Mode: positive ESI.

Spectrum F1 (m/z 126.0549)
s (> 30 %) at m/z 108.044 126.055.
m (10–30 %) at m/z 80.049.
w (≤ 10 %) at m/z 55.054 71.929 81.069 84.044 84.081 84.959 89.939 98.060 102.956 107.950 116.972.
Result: The ion is C6H8NO2+. (p = 1.00). RT 160 s.
Peak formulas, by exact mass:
  55.054 = C4H7+ (C2HNO2 lost)
  80.049 = C5H6N+ (CH2O2 lost)
  84.044 = C4H6NO+ (C2H2O lost)
  98.060 = C5H8NO+ (CO lost)
  108.044 = C6H6NO+ (H2O lost)
  126.055 = precursor
Possible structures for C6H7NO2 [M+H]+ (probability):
  4-Aminocatechol, Nc1ccc(O)c(O)c1 (16%)
  4-aminobenzene-1,3-diol, Nc1ccc(O)cc1O (6%)
  CC(=O)c1cc[nH]c1O (in silico) (3%)
  not listed (75%)

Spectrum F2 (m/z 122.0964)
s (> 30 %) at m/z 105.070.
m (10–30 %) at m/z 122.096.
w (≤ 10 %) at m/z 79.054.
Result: The ion is C8H12N+. (p = 1.00). RT 205 s.
Peak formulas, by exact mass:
  79.054 = C6H7+ (C2H5N lost)
  105.070 = C8H9+ (NH3 lost)
  122.096 = precursor

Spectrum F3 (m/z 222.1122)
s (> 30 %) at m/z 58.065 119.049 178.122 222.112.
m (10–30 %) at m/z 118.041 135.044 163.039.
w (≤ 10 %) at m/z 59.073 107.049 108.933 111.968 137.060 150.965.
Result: The ion is C12H16NO3+. (p = 1.00). RT 105 s.
Peak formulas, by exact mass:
  58.065 = C3H8N+
  107.049 = C7H7O+
  118.041 = C8H6O+•
  119.049 = C8H7O+
  135.044 = C8H7O2+ (C4H9NO lost)
  137.060 = C8H9O2+ (C4H7NO lost)
  163.039 = C9H7O3+ (C3H9N lost)
  178.122 = C11H16NO+ (CO2 lost)
  222.112 = precursor

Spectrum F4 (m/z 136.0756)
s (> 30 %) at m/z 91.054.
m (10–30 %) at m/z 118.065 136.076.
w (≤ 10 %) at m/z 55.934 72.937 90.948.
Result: The ion is C8H10NO+. (p = 1.00). RT 140 s.
Peak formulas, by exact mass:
  91.054 = C7H7+ (CH3NO lost)
  118.065 = C8H8N+ (H2O lost)
  136.076 = precursor

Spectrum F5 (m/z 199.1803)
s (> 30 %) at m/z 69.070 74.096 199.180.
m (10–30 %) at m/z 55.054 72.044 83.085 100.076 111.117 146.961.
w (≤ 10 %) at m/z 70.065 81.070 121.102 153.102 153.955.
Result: C11H23N2O+; most likely C11H22N2O as [M+H]+. No structure assigned. (p = 0.93). RT 146 s.
Peak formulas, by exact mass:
  55.054 = C4H7+
  69.070 = C5H9+
  70.065 = C4H8N+
  72.044 = C3H6NO+
  74.096 = C4H12N+
  81.070 = C6H9+
  83.085 = C6H11+
  100.076 = C5H10NO+ (C6H13N lost)
  111.117 = C8H15+ (C3H8N2O lost)
  121.102 = C9H13+ (C2H10N2O lost)
  199.180 = precursor
Possible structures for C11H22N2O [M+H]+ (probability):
  3-cyclohexyl-1,1-diethylurea, CCN(CC)C(=O)NC1CCCCC1 (32%)
  not listed (68%)

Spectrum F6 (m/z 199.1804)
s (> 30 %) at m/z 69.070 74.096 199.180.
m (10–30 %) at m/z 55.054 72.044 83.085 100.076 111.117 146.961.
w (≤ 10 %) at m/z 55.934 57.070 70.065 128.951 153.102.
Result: C11H23N2O+; most likely C11H22N2O as [M+H]+. No structure assigned. (p = 0.92). RT 171 s.
Peak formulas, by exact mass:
  55.054 = C4H7+
  57.070 = C4H9+
  69.070 = C5H9+
  70.065 = C4H8N+
  72.044 = C3H6NO+
  74.096 = C4H12N+
  83.085 = C6H11+
  100.076 = C5H10NO+ (C6H13N lost)
  111.117 = C8H15+ (C3H8N2O lost)
  199.180 = precursor
Possible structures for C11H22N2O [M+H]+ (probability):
  3-cyclohexyl-1,1-diethylurea, CCN(CC)C(=O)NC1CCCCC1 (32%)
  not listed (68%)

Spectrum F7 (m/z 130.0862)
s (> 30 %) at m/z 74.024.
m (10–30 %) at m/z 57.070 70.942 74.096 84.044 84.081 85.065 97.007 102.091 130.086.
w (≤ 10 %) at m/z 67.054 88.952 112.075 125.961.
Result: The ion is C6H12NO2+. (p = 0.99). RT 123 s.
Peak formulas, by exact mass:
  57.070 = C4H9+ (C2H3NO2 lost)
  67.054 = C5H7+ (CH5NO2 lost)
  74.024 = C2H4NO2+ (C4H8 lost)
  74.096 = C4H12N+ (C2O2 lost)
  84.044 = C4H6NO+ (C2H6O lost)
  84.081 = C5H10N+ (CH2O2 lost)
  85.065 = C5H9O+ (CH3NO lost)
  102.091 = C5H12NO+ (CO lost)
  112.075 = C6H10NO+ (H2O lost)
  130.086 = precursor

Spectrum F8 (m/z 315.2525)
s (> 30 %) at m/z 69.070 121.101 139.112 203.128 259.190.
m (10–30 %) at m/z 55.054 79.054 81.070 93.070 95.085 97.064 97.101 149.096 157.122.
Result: C18H34O4, seen as [M+H]+. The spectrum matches Dibutyl sebacate, CCCCOC(=O)CCCCCCCCC(=O)OCCCC (MSI level 2). RT 128 s.
Peak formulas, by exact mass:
  55.054 = C4H7+
  69.070 = C5H9+
  79.054 = C6H7+
  81.070 = C6H9+
  93.070 = C7H9+
  95.085 = C7H11+
  97.064 = C6H9O+
  97.101 = C7H13+
  121.101 = C9H13+
  139.112 = C9H15O+
  149.096 = C10H13O+
  157.122 = C9H17O2+
  203.128 = C10H19O4+
  259.190 = C14H27O4+ (C4H8 lost)

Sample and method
Instrument: Q Exactive
Study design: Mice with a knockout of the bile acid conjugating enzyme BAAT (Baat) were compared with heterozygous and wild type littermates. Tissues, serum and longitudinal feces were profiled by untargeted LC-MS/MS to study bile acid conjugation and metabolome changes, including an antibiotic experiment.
Run type: blank
Title: BAAT knockout mouse metabolome
Accession: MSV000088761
